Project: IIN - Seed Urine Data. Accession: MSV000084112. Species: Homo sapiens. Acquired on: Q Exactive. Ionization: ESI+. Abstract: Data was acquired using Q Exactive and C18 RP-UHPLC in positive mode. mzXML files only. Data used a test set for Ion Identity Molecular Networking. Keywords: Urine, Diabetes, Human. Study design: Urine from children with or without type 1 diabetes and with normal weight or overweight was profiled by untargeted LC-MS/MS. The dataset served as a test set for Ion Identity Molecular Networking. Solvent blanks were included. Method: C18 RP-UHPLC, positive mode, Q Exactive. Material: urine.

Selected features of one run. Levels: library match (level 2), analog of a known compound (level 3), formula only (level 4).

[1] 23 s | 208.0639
major [>50%]: 119.0160 [C4H7O2S+ (loss of C3H7NO2)]. moderate [15-50%]: 87.0440 [C4H7O2+] 190.1073 191.0369 [C7H11O4S+ (loss of NH3)]. minor [<15%]: 58.0656 [C3H8N+] 69.0338 [C4H5O+] 101.0056 [C4H5OS+] 126.0911 [C7H12NO+ (loss of H2O3S)] 133.0316 [C5H9O2S+ (loss of C2H5NO2)] 144.0655 [C6H10NO3+ (loss of CH4OS)] 147.0249 162.0554 162.0937 163.0057 [C5H7O4S+ (loss of C2H7N)].
Identity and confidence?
The ion is C7H14NO4S+. Likely class: Carboxylic acids and derivatives.

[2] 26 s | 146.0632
major [>50%]: 55.0547 [C4H7+ (loss of C2H5NOS)] 82.0652 [C5H8N+ (loss of CH4OS)] 86.0600 [C4H8NO+ (loss of C2H4S)]. moderate [15-50%]: 61.0110 [C2H5S+ (loss of C4H7NO)] 65.0059 [CH5OS+ (loss of C5H7N)] 87.0263 [C4H7S+ (loss of C2H5NO)] 98.0599 [C5H8NO+ (loss of CH4S)] 101.0419 [C5H9S+ (loss of CH3NO)] 146.0633 [C6H12NOS+ precursor]. minor [<15%]: 70.0653 [C4H8N+ (loss of C2H4OS)] 75.0264 [C3H7S+ (loss of C3H5NO)] 81.0335 [C5H5O+ (loss of CH7NS)] 104.0705 129.0367 [C6H9OS+ (loss of NH3)].
Annotation?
The ion is C6H12NOS+.

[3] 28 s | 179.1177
major [>50%]: 105.0334 [C7H5O+ (loss of C3H10N2)] 179.1177 [C10H15N2O+ precursor]. minor [<15%]: 61.0400 95.0490 133.0758 161.1072 [C10H13N2+ (loss of H2O)].
What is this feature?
The ion is C10H15N2O+. Likely class: Benzene and substituted derivatives.

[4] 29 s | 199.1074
major [>50%]: 100.0756 [C5H10NO+ (loss of C4H5NO2)] 121.0759 [C7H9N2+ (loss of C2H6O3)] 163.0864 [C9H11N2O+ (loss of 2 H2O)] 181.0970 [C9H13N2O2+ (loss of H2O)] 199.1074 [C9H15N2O3+ precursor]. moderate [15-50%]: 135.0915 [C8H11N2+ (loss of CH2O2 + H2O)]. minor [<15%]: 114.0661 133.0758 [C8H9N2+ (loss of CH6O3)] 137.0707 [C7H9N2O+ (loss of C2H6O2)] 140.0706 [C7H10NO2+ (loss of C2H5NO)] 145.0758 [C9H9N2+ (loss of 3 H2O)] 151.0865 [C8H11N2O+ (loss of CH4O2)] 171.0874 181.1326.
Identity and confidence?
Ion C9H15N2O3+, likely [M+H]+ of C9H14N2O3; structure open.
Chance of each structure for C9H14N2O3 [M+H]+: 2-Methyl-3-(2',3',4'-trihydroxybutyl)pyrazine, Cc1nccnc1CC(O)C(O)CO 0.36; 4-(6-methylpyrazin-2-yl)butane-1,2,3-triol, Cc1cncc(CC(O)C(O)CO)n1 0.13; other 0.51

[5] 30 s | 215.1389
major [>50%]: 72.0810 [C4H10N+ valine immonium] 116.0705 [C5H10NO2+ (*N1CCCC1C(=O)O)]. minor [<15%]: 70.0654 [C4H8N+ pyrrolinium (proline/pyrrolidine immonium)] 87.0263 169.0607 215.1391 [C10H19N2O3+ precursor].
Best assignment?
Putatively Valylproline (C10H18N2O3, [M+H]+): CC(C)C(N)C(=O)N1CCCC1C(=O)O. Class: Organic acids and derivatives > Carboxylic acids and derivatives.

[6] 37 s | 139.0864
major [>50%]: 121.0759 [C7H9N2+ (loss of H2O)] 139.0864 [C7H11N2O+ precursor]. moderate [15-50%]: 109.0760 [C6H9N2+ (loss of CH2O)] 121.0396. minor [<15%]: 79.0543 [C6H7+ (loss of CH4N2O)] 93.0698 94.0651 [C6H8N+ (loss of CH3NO)] 95.0490 97.0647 [C6H9O+ (loss of CH2N2)] 98.0236 110.0601 111.0552 [C5H7N2O+ (loss of C2H4)] 122.0599 [C7H8NO+ (loss of NH3)] 122.0791.
What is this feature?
Ion C7H11N2O+, likely [M+H]+ of C7H10N2O; structure open.

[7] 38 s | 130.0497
major [>50%]: 84.0444 [C4H6NO+ (loss of CH2O2)] 84.0808. moderate [15-50%]: 83.0604 98.0236 [C4H4NO2+ (loss of CH4O)] 130.0498 [C5H8NO3+ precursor]. minor [<15%]: 57.0339 [C3H5O+ (loss of C2H3NO2)] 57.0703 61.0400 71.0494 [C4H7O+ (loss of CHNO2)] 77.0129 83.0494 85.0648 89.0183 116.9970.
What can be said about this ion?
The ion is C5H8NO3+.

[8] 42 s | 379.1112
major [>50%]: 259.0686 [C11H12N2NaO4+]. moderate [15-50%]: 379.1109 [C15H20N2NaO8+ precursor]. minor [<15%]: 107.0854 [C8H11+] 114.0663 127.0386 [C6H7O3+] 143.0314 [C4H8NaO4+] 149.0960 156.0770 167.1066 [C10H15O2+] 186.0310 195.1128 [C10H15N2O2+] 196.0964 [C10H14NO3+] 217.0582 [C9H10N2NaO3+] 260.0709.
Identity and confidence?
Ion C15H20N2NaO8+, likely [M+Na]+ of C15H20N2O8; structure open.

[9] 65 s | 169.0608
major [>50%]: 152.0342 [C7H6NO3+ (loss of NH3)]. moderate [15-50%]: 95.0491 [C6H7O+ (loss of CH2N2O2)]. minor [<15%]: 67.0545 [C5H7+] 70.0654 [C4H8N+ (loss of C3HNO3)] 81.0700 [C6H9+ (loss of CN2O3)] 95.0127 [C5H3O2+ (loss of C2H6N2O)] 95.0855 100.0756 109.0648 111.0439 [C6H7O2+ (loss of CH2N2O)] 123.0805 124.0866 126.0550 [C6H8NO2+ (loss of HNCO)] 151.0866.
What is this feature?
Ion C7H9N2O3+, likely [M+H]+ of C7H8N2O3; structure open.

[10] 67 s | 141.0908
major [>50%]: 71.0494 [C4H7O+ (loss of C4H6O)] 81.0700 [C6H9+ (loss of C2H4O2)] 95.0854 [C7H11+ (loss of CH2O2)] 98.0236. moderate [15-50%]: 61.0400 67.0545 [C5H7+ (loss of C3H6O2)] 89.0184 95.0492 [C6H7O+ (loss of C2H6O)] 95.0603 99.0804 [C6H11O+ (loss of C2H2O)] 124.0756. minor [<15%]: 98.0600 113.9636 123.0804 [C8H11O+ (loss of H2O)].
What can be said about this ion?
The ion is C8H13O2+.

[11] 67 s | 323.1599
major [>50%]: 144.0807 [C10H10N+]. moderate [15-50%]: 61.0400 185.1075 [C12H13N2+] 276.1225 [C15H18NO4+ (loss of CH5NO)] 305.1494 [C16H21N2O4+ (loss of H2O)]. minor [<15%]: 114.0659 131.0492 [C9H7O+] 145.0844 156.0805 [C11H10N+] 174.0756 [C7H12NO4+] 258.1109 288.1228 [C16H18NO4+ (loss of H2O + NH3)] 306.0939 323.1601 [C16H23N2O5+ precursor].
Identity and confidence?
Ion C16H23N2O5+, likely [M+H]+ of C16H22N2O5; structure open.

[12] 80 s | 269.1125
major [>50%]: 95.0491 [C6H7O+] 123.0440 [C7H7O2+] 130.0499 [C5H8NO3+]. moderate [15-50%]: 84.0445 [C4H6NO+] 105.0335 [C7H5O+] 140.0704 [C7H10NO2+] 182.0578 [C9H10O4+•] 210.0522 [C10H10O5+•]. minor [<15%]: 61.0401 101.0709 [C4H9N2O+] 129.0655 [C5H9N2O2+] 140.0164 147.0759 [C5H11N2O3+] 233.1173.
Annotation?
Ion C12H17N2O5+, likely [M+H]+ of C12H16N2O5; structure open. Likely class: Carboxylic acids and derivatives.

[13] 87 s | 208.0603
major [>50%]: 162.0549 [C9H8NO2+ (loss of CH2O2)]. minor [<15%]: 58.0656 91.0542 105.0336 [C7H5O+] 136.0756 [C8H10NO+ (loss of C2O3)] 163.0581 190.0502 [C10H8NO3+ (loss of H2O)] 190.1074 208.0604 [C10H10NO4+ precursor].
Best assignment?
Ion C10H10NO4+, likely [M+H]+ of C10H9NO4; structure open.

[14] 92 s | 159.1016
major [>50%]: 55.0547 [C4H7+]. moderate [15-50%]: 69.0702 [C5H9+ (loss of C3H6O3)] 71.0494 [C4H7O+ (loss of C4H8O2)] 83.0492 [C5H7O+ (loss of C3H8O2)] 97.1012 [C7H13+ (loss of CH2O3)] 98.0600 99.0804 [C6H11O+ (loss of C2H4O2)] 100.0757 113.9637 135.0077. minor [<15%]: 81.0700 [C6H9+ (loss of C2H6O3)] 95.0855 [C7H11+ (loss of CH2O2 + H2O)] 112.0757 131.9741.
Identity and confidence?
Ion C8H15O3+, likely [M+H]+ of C8H14O3; structure open.

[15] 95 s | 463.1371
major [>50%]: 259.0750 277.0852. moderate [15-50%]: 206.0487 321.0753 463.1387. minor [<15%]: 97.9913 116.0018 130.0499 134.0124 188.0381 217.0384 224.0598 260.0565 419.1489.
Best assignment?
No confident match or formula.

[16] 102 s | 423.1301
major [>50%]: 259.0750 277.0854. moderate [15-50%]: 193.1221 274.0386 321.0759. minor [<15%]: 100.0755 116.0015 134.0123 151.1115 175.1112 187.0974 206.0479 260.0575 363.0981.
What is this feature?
No confident match or formula.

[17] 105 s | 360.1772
major [>50%]: 86.0965 [C5H12N+]. moderate [15-50%]: 130.0499 [C5H8NO3+] 149.0598 [C9H9O2+] 185.0807 [C9H13O4+]. minor [<15%]: 85.0284 [C4H5O2+] 109.0647 [C7H9O+] 114.0660 121.0648 [C8H9O+] 141.0181 [C6H5O4+] 153.0546 [C8H9O3+] 170.0571 172.0601 [C7H10NO4+] 217.0386 257.1497 [C12H21N2O4+].
Best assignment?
Ion C15H26N3O7+, likely [M+H]+ of C15H25N3O7; structure open.
Chance of each structure for C15H25N3O7 [M+H]+: CC(=O)NC(CCC(=O)NC(CC(C)C)C(=O)NCC(=O)O)C(=O)O (in silico) 0.12; other 0.88

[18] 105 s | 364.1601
major [>50%]: 153.0909 [C9H13O2+]. moderate [15-50%]: 135.0803 [C9H11O+]. minor [<15%]: 93.0698 [C7H9+] 107.0854 [C8H11+] 141.0180 [C6H5O4+] 154.0944 171.1016 [C9H15O3+] 259.0746 277.0859.
Annotation?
Ion C15H26NO9+, likely [M+NH4]+ of C15H22O9; structure open.

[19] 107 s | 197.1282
major [>50%]: 197.1285 [C10H17N2O2+ precursor]. moderate [15-50%]: 61.0400 70.0653 [C4H8N+] 72.0809 [C4H10N+] 84.0443 [C4H6NO+] 105.0697 [C8H9+ (loss of C2H8N2O2)] 109.0648 [C7H9O+ (loss of C3H8N2O)] 133.0647 [C9H9O+ (loss of CH8N2O)] 133.1011 137.0596 [C8H9O2+ (loss of C2H8N2)] 151.0755 [C9H11O2+ (loss of CH6N2)] 169.1337 [C9H17N2O+ (loss of CO)] 179.1053 180.1021 [C10H14NO2+ (loss of NH3)].
What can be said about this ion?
Best ion formula, uncertain: C10H17N2O2+.

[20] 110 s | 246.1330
major [>50%]: 85.0285 [C4H5O2+] 86.0965 [C5H12N+] 163.0026. moderate [15-50%]: 61.0401 81.0337 [C5H5O+] 84.0446 [C4H6NO+] 84.9597 117.0547 [C5H9O3+] 128.1070 [C7H14NO+] 130.0498 [C5H8NO3+] 130.0863 [C6H12NO2+] 132.0548 144.9922 181.0129.
Best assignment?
Level 3: CAR 4:1;O | C11H19NO5 | [M+H]+.
